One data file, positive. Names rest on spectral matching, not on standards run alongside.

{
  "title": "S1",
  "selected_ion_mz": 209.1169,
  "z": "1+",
  "peakList": [[209.1153, 46, "C12H17O3+ (precursor)"], [207.0918, 14], [203.8261, 14], [190.8092, 33], [187.1678, 25], [170.8826, 17], [161.0929, 19], [155.9005, 15], [153.0548, 79, "C8H9O3+ (loss of C4H8)"], [139.0384, 61, "C7H7O3+ (loss of C5H10)"], [136.0464, 16], [135.0441, 100, "C8H7O2+ (loss of C4H10O)"], [121.0284, 13, "C7H5O2+ (loss of C5H12O)"], [115.1126, 17]]
}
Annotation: Composition C12H17O3+; not identified further. (p = 0.96). Elutes at 7.0 min. Collision energy 15.

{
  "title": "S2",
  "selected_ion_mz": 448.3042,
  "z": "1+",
  "peakList": [[448.3025, 14, "C26H42NO5+ (precursor)"], [430.2952, 14, "C26H40NO4+ (loss of H2O)"], [356.2697, 14], [355.2612, 40, "C24H35O2+ (loss of C2H7NO3)"], [337.2539, 38, "C24H33O+ (loss of C2H9NO4)"], [319.2415, 26, "C24H31+ (loss of C2H11NO5)"], [310.2616, 32], [309.2561, 100, "C23H33+ (loss of C3H9NO5)"], [185.1307, 15], [171.1172, 14, "C13H15+"], [161.1317, 14, "C12H17+"], [145.1014, 49, "C11H13+"], [133.1030, 11], [131.0871, 12]]
}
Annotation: Likely formula C26H41NO5 ([M+H]+, ion C26H42NO5+). Class: Steroids and steroid derivatives. (p = 0.91). Elutes at 7.2 min. Collision energy 15.
Possible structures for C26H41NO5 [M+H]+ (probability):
12% CC(CCC(=O)NCC(=O)O)C1CCC2C3CCC4CC(O)CCC4(C)C3CC(=O)C12C (in silico)
88% other

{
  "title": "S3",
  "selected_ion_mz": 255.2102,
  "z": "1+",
  "peakList": [[255.2105, 100, "C19H27+ (precursor)"], [199.1487, 31, "C15H19+ (loss of C4H8)"], [173.1330, 31, "C13H17+ (loss of C6H10)"], [171.1184, 23, "C13H15+ (loss of C6H12)"], [161.1318, 26, "C12H17+ (loss of C7H10)"], [159.1162, 40, "C12H15+ (loss of C7H12)"], [157.1011, 35, "C12H13+ (loss of C7H14)"], [145.1011, 46, "C11H13+ (loss of C8H14)"], [133.1020, 23, "C10H13+ (loss of C9H14)"], [131.0848, 40, "C10H11+ (loss of C9H16)"], [129.0691, 33, "C10H9+ (loss of C9H18)"], [119.0856, 23, "C9H11+ (loss of C10H16)"], [117.0706, 26, "C9H9+ (loss of C10H18)"], [105.0704, 32, "C8H9+ (loss of C11H18)"]]
}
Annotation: Composition C19H27+; not identified further. (p = 0.97). Elutes at 7.0 min. Collision energy 15.

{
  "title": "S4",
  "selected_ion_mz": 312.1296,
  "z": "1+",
  "peakList": [[181.0906, 9], [180.0878, 100, "C7H10N5O+ (piece *n1cnc2c(=O)nc(N(C)C)[nH]c21)"], [165.0642, 1], [162.0766, 2], [137.0816, 3], [135.0301, 6], [110.0387, 2], [110.0352, 5, "C4H4N3O+"]]
}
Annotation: [M+H]+ of N2,N2-Dimethylguanosine (C12H17N5O5); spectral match. CN(C)c1nc(=O)c2ncn(C3OC(CO)C(O)C3O)c2[nH]1. Class: Nucleosides, nucleotides, and analogues / Purine nucleosides. Elutes at 1.8 min. Collision energy 15.

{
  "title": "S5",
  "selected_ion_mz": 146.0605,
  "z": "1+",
  "peakList": [[146.0608, 3, "C9H8NO+ (precursor)"], [143.0715, 2], [132.0808, 6], [132.0434, 3], [131.0592, 4], [128.0490, 4], [122.0602, 5], [119.0708, 7], [119.0632, 4], [118.0655, 100, "C8H8N+ (loss of CO)"], [117.0577, 47], [116.0587, 2], [115.0553, 3], [104.0511, 5]]
}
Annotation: Composition C9H8NO+; not identified further. Possibly formed in the source. (p = 1.00). Elutes at 2.0 min. Collision energy 15.

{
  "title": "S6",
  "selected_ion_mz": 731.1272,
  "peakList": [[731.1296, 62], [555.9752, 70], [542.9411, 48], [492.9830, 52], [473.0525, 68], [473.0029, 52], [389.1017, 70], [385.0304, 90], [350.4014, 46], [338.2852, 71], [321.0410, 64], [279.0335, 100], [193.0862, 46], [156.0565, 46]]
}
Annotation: Not annotated. Elutes at 4.7 min. Collision energy 15.

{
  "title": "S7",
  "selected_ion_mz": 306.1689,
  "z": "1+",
  "peakList": [[306.1663, 7], [260.0737, 8], [248.1005, 7], [247.0973, 26, "C14H15O4+ (loss of C3H9N)"], [189.0946, 4], [163.0750, 28, "C10H11O2+ (loss of C7H13NO2)"], [145.0646, 100, "C10H9O+ (loss of C7H15NO3)"], [144.1021, 11, "C7H14NO2+ (loss of C10H10O2)"], [135.0466, 5], [119.0854, 19, "C9H11+ (loss of C8H13NO4)"], [117.0709, 8, "C9H9+ (loss of C8H15NO4)"], [116.0588, 10], [115.0534, 44, "C9H7+ (loss of C8H17NO4)"], [107.0481, 4, "C7H7O+ (loss of C10H17NO3)"]]
}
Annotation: Composition C17H24NO4+; not identified further. (p = 0.99). Elutes at 5.7 min. Collision energy 15.

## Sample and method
Instrument: Waters SYNAPT G2-S
